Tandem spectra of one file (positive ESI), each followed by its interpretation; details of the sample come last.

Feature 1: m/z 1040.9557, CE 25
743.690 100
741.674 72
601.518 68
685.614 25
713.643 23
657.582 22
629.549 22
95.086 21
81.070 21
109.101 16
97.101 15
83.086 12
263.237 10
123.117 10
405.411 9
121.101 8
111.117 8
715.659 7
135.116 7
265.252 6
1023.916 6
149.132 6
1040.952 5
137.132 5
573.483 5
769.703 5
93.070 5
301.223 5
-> Tentative composition C67H126NO6+. Retention time: 1067 s.
Peak formulas, by exact mass: 1040.952 C67H126NO6+ precursor | 743.690 C49H91O4+ | 741.674 C49H89O4+ | 715.659 C47H87O4+ | 713.643 C47H85O4+ | 685.614 C45H81O4+ | 657.582 C43H77O4+ | 629.549 C41H73O4+ | 601.518 C39H69O4+ | 405.411 C28H53O+ | 263.237 C18H31O+ | 149.132 C11H17+ | 135.116 C10H15+ | 123.117 C9H15+ | 121.101 C9H13+ | 111.117 C8H15+ | 109.101 C8H13+ | 97.101 C7H13+ | 95.086 C7H11+ | 93.070 C7H9+ | 83.086 C6H11+ | 81.070 C6H9+

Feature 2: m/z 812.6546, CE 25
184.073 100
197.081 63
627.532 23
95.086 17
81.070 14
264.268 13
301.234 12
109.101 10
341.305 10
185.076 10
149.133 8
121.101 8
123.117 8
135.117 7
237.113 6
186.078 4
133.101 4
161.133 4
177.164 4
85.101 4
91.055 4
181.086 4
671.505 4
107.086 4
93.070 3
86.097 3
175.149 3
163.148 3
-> Level 4: C47H91NO7P+. Retention time: 1072 s.
Peak formulas, by exact mass: 341.305 C21H41O3+ | 264.268 C18H34N+ | 237.113 C13H17O4+ | 197.081 C10H13O4+ | 184.073 C5H15NO4P+ | 177.164 C13H21+ | 161.133 C12H17+ | 149.133 C11H17+ | 135.117 C10H15+ | 133.101 C10H13+ | 123.117 C9H15+ | 121.101 C9H13+ | 109.101 C8H13+ | 95.086 C7H11+ | 81.070 C6H9+

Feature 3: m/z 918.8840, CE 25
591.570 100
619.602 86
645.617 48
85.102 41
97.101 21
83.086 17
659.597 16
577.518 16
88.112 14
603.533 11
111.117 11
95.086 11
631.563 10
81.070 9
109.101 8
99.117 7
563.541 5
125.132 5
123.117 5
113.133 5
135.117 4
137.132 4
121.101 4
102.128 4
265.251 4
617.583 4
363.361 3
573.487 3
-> The ion is C59H116NO5+. Confidence 0.92. Retention time: 1062 s.
Peak formulas, by exact mass: 645.617 C43H81O3+ | 619.602 C41H79O3+ | 591.570 C39H75O3+ | 577.518 C37H69O4+ | 563.541 C37H71O3+ | 125.132 C9H17+ | 123.117 C9H15+ | 113.133 C8H17+ | 111.117 C8H15+ | 109.101 C8H13+ | 99.117 C7H15+ | 97.101 C7H13+ | 95.086 C7H11+ | 85.102 C6H13+ | 83.086 C6H11+ | 81.070 C6H9+

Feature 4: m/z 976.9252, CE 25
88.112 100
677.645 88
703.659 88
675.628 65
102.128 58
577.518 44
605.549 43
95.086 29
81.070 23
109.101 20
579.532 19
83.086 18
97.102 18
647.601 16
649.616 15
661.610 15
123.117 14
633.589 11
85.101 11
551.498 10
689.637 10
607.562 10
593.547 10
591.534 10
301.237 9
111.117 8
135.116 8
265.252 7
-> The ion is C62H122NO6+. Confidence 0.98. Retention time: 1072 s.
Peak formulas, by exact mass: 703.659 C46H87O4+ | 677.645 C44H85O4+ | 675.628 C44H83O4+ | 649.616 C42H81O4+ | 647.601 C42H79O4+ | 605.549 C39H73O4+ | 591.534 C38H71O4+ | 577.518 C37H69O4+ | 301.237 C17H33O4+ | 265.252 C18H33O+ | 135.116 C10H15+ | 123.117 C9H15+ | 111.117 C8H15+ | 109.101 C8H13+ | 97.102 C7H13+ | 95.086 C7H11+ | 85.101 C6H13+ | 83.086 C6H11+ | 81.070 C6H9+

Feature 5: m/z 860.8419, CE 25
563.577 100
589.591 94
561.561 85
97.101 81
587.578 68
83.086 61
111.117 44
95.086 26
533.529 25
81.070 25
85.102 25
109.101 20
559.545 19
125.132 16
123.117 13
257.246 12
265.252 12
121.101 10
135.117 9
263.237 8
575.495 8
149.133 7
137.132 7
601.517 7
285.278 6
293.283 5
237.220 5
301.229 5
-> Level 4: C56H106O4 | [M+NH4]+. Retention time: 1061 s.
Peak formulas, by exact mass: 589.591 C40H77O2+ | 587.578 C40H75O2+ | 563.577 C38H75O2+ | 561.561 C38H73O2+ | 559.545 C38H71O2+ | 533.529 C36H69O2+ | 285.278 C18H37O2+ | 263.237 C18H31O+ | 149.133 C11H17+ | 137.132 C10H17+ | 135.117 C10H15+ | 125.132 C9H17+ | 123.117 C9H15+ | 121.101 C9H13+ | 111.117 C8H15+ | 109.101 C8H13+ | 97.101 C7H13+ | 95.086 C7H11+ | 85.102 C6H13+ | 83.086 C6H11+ | 81.070 C6H9+

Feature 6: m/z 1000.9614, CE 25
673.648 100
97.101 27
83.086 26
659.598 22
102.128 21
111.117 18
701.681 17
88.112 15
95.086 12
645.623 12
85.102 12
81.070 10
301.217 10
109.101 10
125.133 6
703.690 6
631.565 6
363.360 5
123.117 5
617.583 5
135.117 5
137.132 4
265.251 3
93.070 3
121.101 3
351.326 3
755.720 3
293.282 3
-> The ion is C65H126NO5+. Confidence 0.96. Retention time: 1083 s.
Peak formulas, by exact mass: 701.681 C47H89O3+ | 673.648 C45H85O3+ | 659.598 C43H79O4+ | 631.565 C41H75O4+ | 301.217 C20H29O2+ | 135.117 C10H15+ | 125.133 C9H17+ | 123.117 C9H15+ | 111.117 C8H15+ | 109.101 C8H13+ | 97.101 C7H13+ | 95.086 C7H11+ | 85.102 C6H13+ | 83.086 C6H11+ | 81.070 C6H9+

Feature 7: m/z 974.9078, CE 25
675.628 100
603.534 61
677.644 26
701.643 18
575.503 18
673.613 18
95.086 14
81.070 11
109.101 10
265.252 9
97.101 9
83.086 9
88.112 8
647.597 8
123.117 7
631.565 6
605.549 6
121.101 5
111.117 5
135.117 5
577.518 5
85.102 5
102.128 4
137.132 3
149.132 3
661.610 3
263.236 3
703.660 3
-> Level 3: TG 59:2 | C62H116O6 | [M+NH4]+. Only the total of carbons and double bonds is known. Retention time: 1063 s.
Peak formulas, by exact mass: 701.643 C46H85O4+ | 677.644 C44H85O4+ | 675.628 C44H83O4+ | 673.613 C44H81O4+ | 647.597 C42H79O4+ | 631.565 C41H75O4+ | 603.534 C39H71O4+ | 577.518 C37H69O4+ | 575.503 C37H67O4+ | 135.117 C10H15+ | 123.117 C9H15+ | 121.101 C9H13+ | 111.117 C8H15+ | 109.101 C8H13+ | 102.128 C6H16N+ | 97.101 C7H13+ | 95.086 C7H11+ | 88.112 C5H14N+ | 85.102 C6H13+ | 83.086 C6H11+ | 81.070 C6H9+

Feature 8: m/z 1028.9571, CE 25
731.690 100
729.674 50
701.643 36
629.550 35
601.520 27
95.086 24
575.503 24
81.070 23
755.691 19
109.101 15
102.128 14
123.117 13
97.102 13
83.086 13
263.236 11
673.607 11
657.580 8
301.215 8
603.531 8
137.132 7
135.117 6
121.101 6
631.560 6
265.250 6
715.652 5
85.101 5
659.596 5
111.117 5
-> The ion is C66H126NO6+. Class: Glycerolipids. Confidence 1.00. Retention time: 1073 s.
Peak formulas, by exact mass: 755.691 C50H91O4+ | 731.690 C48H91O4+ | 729.674 C48H89O4+ | 701.643 C46H85O4+ | 659.596 C43H79O4+ | 657.580 C43H77O4+ | 629.550 C41H73O4+ | 601.520 C39H69O4+ | 575.503 C37H67O4+ | 263.236 C18H31O+ | 137.132 C10H17+ | 135.117 C10H15+ | 123.117 C9H15+ | 121.101 C9H13+ | 111.117 C8H15+ | 109.101 C8H13+ | 97.102 C7H13+ | 95.086 C7H11+ | 85.101 C6H13+ | 83.086 C6H11+ | 81.070 C6H9+

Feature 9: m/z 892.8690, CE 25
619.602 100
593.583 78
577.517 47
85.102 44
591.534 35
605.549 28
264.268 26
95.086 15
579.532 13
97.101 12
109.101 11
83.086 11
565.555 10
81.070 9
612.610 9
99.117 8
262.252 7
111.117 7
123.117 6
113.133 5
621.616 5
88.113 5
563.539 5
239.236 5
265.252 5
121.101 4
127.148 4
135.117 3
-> The ion is C57H114NO5+. Class: Glycerolipids. Confidence 0.98. Retention time: 1065 s.
Peak formulas, by exact mass: 619.602 C41H79O3+ | 565.555 C37H73O3+ | 563.539 C37H71O3+ | 264.268 C18H34N+ | 239.236 C16H31O+ | 123.117 C9H15+ | 121.101 C9H13+ | 113.133 C8H17+ | 111.117 C8H15+ | 109.101 C8H13+ | 99.117 C7H15+ | 97.101 C7H13+ | 95.086 C7H11+ | 85.102 C6H13+ | 83.086 C6H11+ | 81.070 C6H9+

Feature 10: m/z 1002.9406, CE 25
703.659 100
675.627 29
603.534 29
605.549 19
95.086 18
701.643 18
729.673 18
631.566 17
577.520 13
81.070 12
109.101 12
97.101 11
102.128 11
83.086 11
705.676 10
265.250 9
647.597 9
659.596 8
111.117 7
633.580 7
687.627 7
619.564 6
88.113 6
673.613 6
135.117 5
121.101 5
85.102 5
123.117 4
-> The ion is C64H124NO6+. Class: Glycerolipids. Confidence 0.97. Retention time: 1072 s.
Peak formulas, by exact mass: 705.676 C46H89O4+ | 703.659 C46H87O4+ | 701.643 C46H85O4+ | 687.627 C45H83O4+ | 675.627 C44H83O4+ | 673.613 C44H81O4+ | 659.596 C43H79O4+ | 647.597 C42H79O4+ | 633.580 C41H77O4+ | 631.566 C41H75O4+ | 605.549 C39H73O4+ | 603.534 C39H71O4+ | 577.520 C37H69O4+ | 135.117 C10H15+ | 123.117 C9H15+ | 121.101 C9H13+ | 111.117 C8H15+ | 109.101 C8H13+ | 97.101 C7H13+ | 95.086 C7H11+ | 85.102 C6H13+ | 83.086 C6H11+ | 81.070 C6H9+

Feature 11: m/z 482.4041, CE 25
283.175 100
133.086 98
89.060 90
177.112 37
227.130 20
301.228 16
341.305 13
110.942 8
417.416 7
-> C25H56NO7+; most likely C25H52O7 as [M+NH4]+. No structure assigned. Class: Organooxygen compounds. Confidence 0.91. Retention time: 1093 s.
Possible structures for C25H52O7 [M+NH4]+ (probability): 0.28 CCCCCCCCCCCCCOCCOCCOCCOCCOCCOCCO | 0.06 CCCCCCCCCCCC(C)OCCOCCOCCOCCOCCOCCO (in silico) | 0.66 other
Peak formulas, by exact mass: 283.175 C12H27O7+

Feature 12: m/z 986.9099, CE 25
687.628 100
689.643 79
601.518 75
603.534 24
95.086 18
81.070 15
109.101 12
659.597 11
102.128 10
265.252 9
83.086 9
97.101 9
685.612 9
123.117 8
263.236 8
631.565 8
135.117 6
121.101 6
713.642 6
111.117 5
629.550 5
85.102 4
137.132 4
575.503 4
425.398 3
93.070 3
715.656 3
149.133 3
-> The ion is C63H120NO6+. Class: Glycerolipids. Confidence 1.00. Retention time: 1060 s.
Peak formulas, by exact mass: 689.643 C45H85O4+ | 687.628 C45H83O4+ | 685.612 C45H81O4+ | 659.597 C43H79O4+ | 631.565 C41H75O4+ | 629.550 C41H73O4+ | 603.534 C39H71O4+ | 601.518 C39H69O4+ | 265.252 C18H33O+ | 137.132 C10H17+ | 135.117 C10H15+ | 123.117 C9H15+ | 121.101 C9H13+ | 111.117 C8H15+ | 109.101 C8H13+ | 97.101 C7H13+ | 95.086 C7H11+ | 85.102 C6H13+ | 83.086 C6H11+ | 81.070 C6H9+

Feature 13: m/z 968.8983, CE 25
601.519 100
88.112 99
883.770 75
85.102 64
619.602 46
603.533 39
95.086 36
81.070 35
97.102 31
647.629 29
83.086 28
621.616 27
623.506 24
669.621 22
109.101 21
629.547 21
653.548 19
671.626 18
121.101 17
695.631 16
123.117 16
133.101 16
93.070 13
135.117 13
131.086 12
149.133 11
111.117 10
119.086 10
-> The ion is C63H118NO5+. Another ion of the same compound would help confirm this. Confidence 0.90. Retention time: 1058 s.
Peak formulas, by exact mass: 669.621 C45H81O3+ | 619.602 C41H79O3+ | 603.533 C39H71O4+ | 601.519 C39H69O4+ | 149.133 C11H17+ | 135.117 C10H15+ | 133.101 C10H13+ | 131.086 C10H11+ | 123.117 C9H15+ | 121.101 C9H13+ | 119.086 C9H11+ | 111.117 C8H15+ | 109.101 C8H13+ | 97.102 C7H13+ | 95.086 C7H11+ | 93.070 C7H9+ | 88.112 C5H14N+ | 85.102 C6H13+ | 83.086 C6H11+ | 81.070 C6H9+

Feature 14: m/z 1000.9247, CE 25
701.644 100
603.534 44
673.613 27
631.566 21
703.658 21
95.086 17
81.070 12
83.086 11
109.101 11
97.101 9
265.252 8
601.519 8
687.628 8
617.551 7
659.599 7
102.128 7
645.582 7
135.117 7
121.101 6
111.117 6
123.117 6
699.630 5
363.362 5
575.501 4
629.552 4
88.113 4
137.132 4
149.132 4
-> Level 3: TG 61:3 | C64H118O6 | [M+NH4]+. Retention time: 1060 s.
Peak formulas, by exact mass: 703.658 C46H87O4+ | 701.644 C46H85O4+ | 699.630 C46H83O4+ | 687.628 C45H83O4+ | 673.613 C44H81O4+ | 659.599 C43H79O4+ | 645.582 C42H77O4+ | 631.566 C41H75O4+ | 629.552 C41H73O4+ | 617.551 C40H73O4+ | 603.534 C39H71O4+ | 601.519 C39H69O4+ | 363.362 C25H47O+ | 265.252 C18H33O+ | 135.117 C10H15+ | 123.117 C9H15+ | 121.101 C9H13+ | 111.117 C8H15+ | 109.101 C8H13+ | 102.128 C6H16N+ | 97.101 C7H13+ | 95.086 C7H11+ | 83.086 C6H11+ | 81.070 C6H9+

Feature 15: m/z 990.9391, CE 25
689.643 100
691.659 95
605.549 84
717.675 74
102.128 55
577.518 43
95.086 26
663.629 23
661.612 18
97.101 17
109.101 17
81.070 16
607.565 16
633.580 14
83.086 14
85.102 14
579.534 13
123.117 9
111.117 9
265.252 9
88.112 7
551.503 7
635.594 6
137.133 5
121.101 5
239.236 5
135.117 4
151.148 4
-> The ion is C63H124NO6+. Class: Glycerolipids. Confidence 0.99. Retention time: 1078 s.
Peak formulas, by exact mass: 717.675 C47H89O4+ | 691.659 C45H87O4+ | 689.643 C45H85O4+ | 663.629 C43H83O4+ | 661.612 C43H81O4+ | 607.565 C39H75O4+ | 605.549 C39H73O4+ | 579.534 C37H71O4+ | 577.518 C37H69O4+ | 551.503 C35H67O4+ | 239.236 C16H31O+ | 151.148 C11H19+ | 137.133 C10H17+ | 135.117 C10H15+ | 123.117 C9H15+ | 121.101 C9H13+ | 111.117 C8H15+ | 109.101 C8H13+ | 97.101 C7H13+ | 95.086 C7H11+ | 85.102 C6H13+ | 83.086 C6H11+ | 81.070 C6H9+

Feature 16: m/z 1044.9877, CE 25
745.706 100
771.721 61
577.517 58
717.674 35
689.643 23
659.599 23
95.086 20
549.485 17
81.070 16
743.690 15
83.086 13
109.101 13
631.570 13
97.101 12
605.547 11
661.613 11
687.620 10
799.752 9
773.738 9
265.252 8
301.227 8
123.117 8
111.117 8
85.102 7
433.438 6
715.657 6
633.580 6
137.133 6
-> The ion is C67H130NO6+. Confidence 0.99. Retention time: 1087 s.
Peak formulas, by exact mass: 799.752 C53H99O4+ | 773.738 C51H97O4+ | 771.721 C51H95O4+ | 745.706 C49H93O4+ | 743.690 C49H91O4+ | 717.674 C47H89O4+ | 689.643 C45H85O4+ | 661.613 C43H81O4+ | 659.599 C43H79O4+ | 633.580 C41H77O4+ | 631.570 C41H75O4+ | 137.133 C10H17+ | 123.117 C9H15+ | 111.117 C8H15+ | 109.101 C8H13+ | 97.101 C7H13+ | 95.086 C7H11+ | 85.102 C6H13+ | 83.086 C6H11+ | 81.070 C6H9+

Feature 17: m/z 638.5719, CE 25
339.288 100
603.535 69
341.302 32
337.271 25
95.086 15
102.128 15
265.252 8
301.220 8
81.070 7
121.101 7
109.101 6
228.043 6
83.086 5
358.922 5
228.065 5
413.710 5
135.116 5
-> Precursor ion composition C39H76NO5+; no structure assigned. Retention time: 1080 s.
Peak formulas, by exact mass: 603.535 C39H71O4+ | 265.252 C18H33O+ | 121.101 C9H13+ | 109.101 C8H13+ | 95.086 C7H11+ | 83.086 C6H11+ | 81.070 C6H9+

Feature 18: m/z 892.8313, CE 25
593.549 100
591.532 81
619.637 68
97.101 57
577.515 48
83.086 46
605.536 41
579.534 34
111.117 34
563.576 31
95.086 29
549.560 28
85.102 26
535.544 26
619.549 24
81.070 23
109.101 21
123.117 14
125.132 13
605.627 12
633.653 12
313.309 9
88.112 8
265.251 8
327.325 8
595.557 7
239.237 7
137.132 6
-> The ion is C56H110NO6+. Class: Glycerolipids. Confidence 0.99. Retention time: 1092 s.
Peak formulas, by exact mass: 633.653 C43H85O2+ | 619.637 C42H83O2+ | 605.536 C38H71NO4+• | 593.549 C38H73O4+ | 579.534 C37H71O4+ | 563.576 C38H75O2+ | 549.560 C37H73O2+ | 535.544 C36H71O2+ | 327.325 C21H43O2+ | 239.237 C16H31O+ | 137.132 C10H17+ | 125.132 C9H17+ | 123.117 C9H15+ | 111.117 C8H15+ | 109.101 C8H13+ | 97.101 C7H13+ | 95.086 C7H11+ | 85.102 C6H13+ | 83.086 C6H11+ | 81.070 C6H9+

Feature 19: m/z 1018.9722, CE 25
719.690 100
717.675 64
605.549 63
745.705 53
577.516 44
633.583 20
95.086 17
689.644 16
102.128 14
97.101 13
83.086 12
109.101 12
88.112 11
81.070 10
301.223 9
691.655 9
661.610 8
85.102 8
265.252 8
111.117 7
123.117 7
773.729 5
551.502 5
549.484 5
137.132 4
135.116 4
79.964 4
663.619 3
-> The ion is C65H128NO6+. Class: Glycerolipids. Confidence 0.99. Retention time: 1089 s.
Peak formulas, by exact mass: 745.705 C49H93O4+ | 719.690 C47H91O4+ | 717.675 C47H89O4+ | 689.644 C45H85O4+ | 633.583 C41H77O4+ | 605.549 C39H73O4+ | 265.252 C18H33O+ | 135.116 C10H15+ | 123.117 C9H15+ | 111.117 C8H15+ | 109.101 C8H13+ | 97.101 C7H13+ | 95.086 C7H11+ | 85.102 C6H13+ | 83.086 C6H11+ | 81.070 C6H9+

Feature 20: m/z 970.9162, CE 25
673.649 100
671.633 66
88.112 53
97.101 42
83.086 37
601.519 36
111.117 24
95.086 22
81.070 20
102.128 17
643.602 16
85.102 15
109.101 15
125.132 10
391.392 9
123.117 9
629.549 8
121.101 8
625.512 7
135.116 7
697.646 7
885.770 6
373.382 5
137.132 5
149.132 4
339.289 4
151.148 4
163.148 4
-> Precursor ion composition C63H120NO5+; no structure assigned. Retention time: 1063 s.
Peak formulas, by exact mass: 673.649 C45H85O3+ | 671.633 C45H83O3+ | 643.602 C43H79O3+ | 629.549 C41H73O4+ | 601.519 C39H69O4+ | 339.289 C21H39O3+ | 163.148 C12H19+ | 151.148 C11H19+ | 149.132 C11H17+ | 137.132 C10H17+ | 135.116 C10H15+ | 125.132 C9H17+ | 123.117 C9H15+ | 121.101 C9H13+ | 111.117 C8H15+ | 109.101 C8H13+ | 102.128 C6H16N+ | 97.101 C7H13+ | 95.086 C7H11+ | 88.112 C5H14N+ | 85.102 C6H13+ | 83.086 C6H11+ | 81.070 C6H9+

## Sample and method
Source: Mus musculus
Mass spectrometer: Thermo Q Exactive Plus Orbitrap
Sample: time: 3 h NAC; material: liver; treatment: 24 h fasting then N-acetylcysteine; method: positive mode, reversed phase C18; genotype: wild type
Dataset: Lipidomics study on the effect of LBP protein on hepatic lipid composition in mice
